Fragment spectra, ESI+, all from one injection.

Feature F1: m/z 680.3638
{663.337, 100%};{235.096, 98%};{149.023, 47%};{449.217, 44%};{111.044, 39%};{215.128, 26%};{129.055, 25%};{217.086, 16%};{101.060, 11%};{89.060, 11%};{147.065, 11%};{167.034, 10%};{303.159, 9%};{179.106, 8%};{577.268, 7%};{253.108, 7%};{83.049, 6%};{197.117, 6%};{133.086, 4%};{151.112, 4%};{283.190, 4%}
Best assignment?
Best ion formula, uncertain: C35H54NO12+. Observed at 427 s.
Peak assignments: 83.049 C5H7O+ | 89.060 C4H9O2+ | 101.060 C5H9O2+ | 111.044 C6H7O2+ | 129.055 C6H9O3+ | 133.086 C6H13O3+ | 147.065 C6H11O4+ | 149.023 C8H5O3+ | 151.112 C10H15O+ | 167.034 C8H7O4+ | 179.106 C11H15O2+ | 197.117 C11H17O3+ | 215.128 C11H19O4+ | 217.086 C13H13O3+ | 235.096 C13H15O4+ | 253.108 C13H17O5+ | 283.190 C16H27O4+ | 303.159 C18H23O4+ | 449.217 C24H33O8+ | 663.337 C35H51O12+

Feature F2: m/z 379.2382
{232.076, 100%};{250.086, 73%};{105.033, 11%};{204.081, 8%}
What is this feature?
Level 3: C24H27NO2 | [M+NH4]+ | Octocrylene or isomer | CCCCC(CC)COC(=O)C(C#N)=C(c1ccccc1)c1ccccc1. Compound class: Benzenoids > Benzene and substituted derivatives. Observed at 437 s.
Peak assignments: 105.033 C7H5O+ | 204.081 C15H10N+ | 250.086 C16H12NO2+

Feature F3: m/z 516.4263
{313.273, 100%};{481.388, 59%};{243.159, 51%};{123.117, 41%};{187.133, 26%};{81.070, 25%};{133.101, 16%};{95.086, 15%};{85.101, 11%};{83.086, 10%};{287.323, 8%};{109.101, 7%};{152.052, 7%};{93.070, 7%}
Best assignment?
Ion formula C29H58NO6+; adduct and structure open. Class: Glycerolipids. Observed at 492 s.
Peak assignments: 81.070 C6H9+ | 83.086 C6H11+ | 85.101 C6H13+ | 93.070 C7H9+ | 95.086 C7H11+ | 109.101 C8H13+ | 123.117 C9H15+ | 133.101 C10H13+ | 187.133 C10H19O3+ | 243.159 C13H23O4+ | 313.273 C19H37O3+ | 481.388 C29H53O5+

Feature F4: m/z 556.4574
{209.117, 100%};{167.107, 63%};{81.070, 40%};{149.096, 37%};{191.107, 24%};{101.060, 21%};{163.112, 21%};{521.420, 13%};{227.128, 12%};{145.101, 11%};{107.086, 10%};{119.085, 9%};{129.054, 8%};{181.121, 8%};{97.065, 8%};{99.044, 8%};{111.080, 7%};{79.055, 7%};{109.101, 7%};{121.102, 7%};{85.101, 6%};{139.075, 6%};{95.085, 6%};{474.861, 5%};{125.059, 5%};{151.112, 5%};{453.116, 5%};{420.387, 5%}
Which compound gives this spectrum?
Likely formula C32H58O6 ([M+NH4]+, ion C32H62NO6+). Observed at 523 s.
Peak assignments: 79.055 C6H7+ | 81.070 C6H9+ | 85.101 C6H13+ | 95.085 C7H11+ | 97.065 C6H9O+ | 99.044 C5H7O2+ | 101.060 C5H9O2+ | 107.086 C8H11+ | 109.101 C8H13+ | 111.080 C7H11O+ | 119.085 C9H11+ | 121.102 C9H13+ | 125.059 C7H9O2+ | 129.054 C6H9O3+ | 139.075 C8H11O2+ | 145.101 C11H13+ | 149.096 C10H13O+ | 151.112 C10H15O+ | 163.112 C11H15O+ | 167.107 C10H15O2+ | 191.107 C12H15O2+ | 209.117 C12H17O3+ | 227.128 C12H19O4+ | 521.420 C32H57O5+

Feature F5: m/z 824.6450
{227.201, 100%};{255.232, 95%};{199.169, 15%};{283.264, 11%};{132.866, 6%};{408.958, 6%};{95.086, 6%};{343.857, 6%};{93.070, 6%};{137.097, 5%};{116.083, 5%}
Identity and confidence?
Likely formula C44H86O12 ([M+NH4]+, ion C44H90NO12+). Class: Glycerolipids. Observed at 543 s.
Chance of each structure for C44H86O12 [M+NH4]+: CCCCCCCCCCCCCC(=O)OCCOCCOCCOCCOCCOCCOCCOCCOCCOC(=O)CCCCCCCCCCC (in silico) 0.21 | something else 0.79
Peak assignments: 93.070 C7H9+ | 95.086 C7H11+ | 199.169 C12H23O2+ | 227.201 C14H27O2+ | 255.232 C16H31O2+

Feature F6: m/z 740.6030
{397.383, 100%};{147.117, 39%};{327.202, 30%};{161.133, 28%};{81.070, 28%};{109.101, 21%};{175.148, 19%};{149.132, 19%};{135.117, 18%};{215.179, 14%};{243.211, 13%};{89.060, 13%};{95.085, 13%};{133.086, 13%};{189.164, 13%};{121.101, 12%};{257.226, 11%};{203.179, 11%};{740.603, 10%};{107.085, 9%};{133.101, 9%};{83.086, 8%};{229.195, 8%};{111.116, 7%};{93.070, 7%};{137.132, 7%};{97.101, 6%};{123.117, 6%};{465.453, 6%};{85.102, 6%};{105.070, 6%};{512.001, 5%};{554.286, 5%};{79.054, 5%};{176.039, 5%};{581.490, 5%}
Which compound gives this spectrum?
Likely formula C43H78O8 ([M+NH4]+, ion C43H82NO8+). Observed at 571 s.
Chance of each structure for C43H78O8 [M+NH4]+: CCC(CCC(C)C1CCC2C3CC=C4CC(OCCOCCOCCOCCOCCOCCOCCO)CCC4(C)C3CCC12C)C(C)C (in silico) 0.17 | something else 0.83
Peak assignments: 79.054 C6H7+ | 81.070 C6H9+ | 83.086 C6H11+ | 85.102 C6H13+ | 93.070 C7H9+ | 95.085 C7H11+ | 97.101 C7H13+ | 105.070 C8H9+ | 107.085 C8H11+ | 109.101 C8H13+ | 111.116 C8H15+ | 121.101 C9H13+ | 123.117 C9H15+ | 133.101 C10H13+ | 135.117 C10H15+ | 137.132 C10H17+ | 147.117 C11H15+ | 149.132 C11H17+ | 161.133 C12H17+ | 175.148 C13H19+ | 189.164 C14H21+ | 203.179 C15H23+ | 215.179 C16H23+ | 229.195 C17H25+ | 243.211 C18H27+ | 257.226 C19H29+ | 327.202 C14H31O8+ | 397.383 C29H49+ | 740.603 C43H82NO8+ (precursor)

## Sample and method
Species named by the depositors: Homo sapiens
Instrument: Q Exactive
This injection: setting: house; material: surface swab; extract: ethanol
Project: Homechem LCMS data
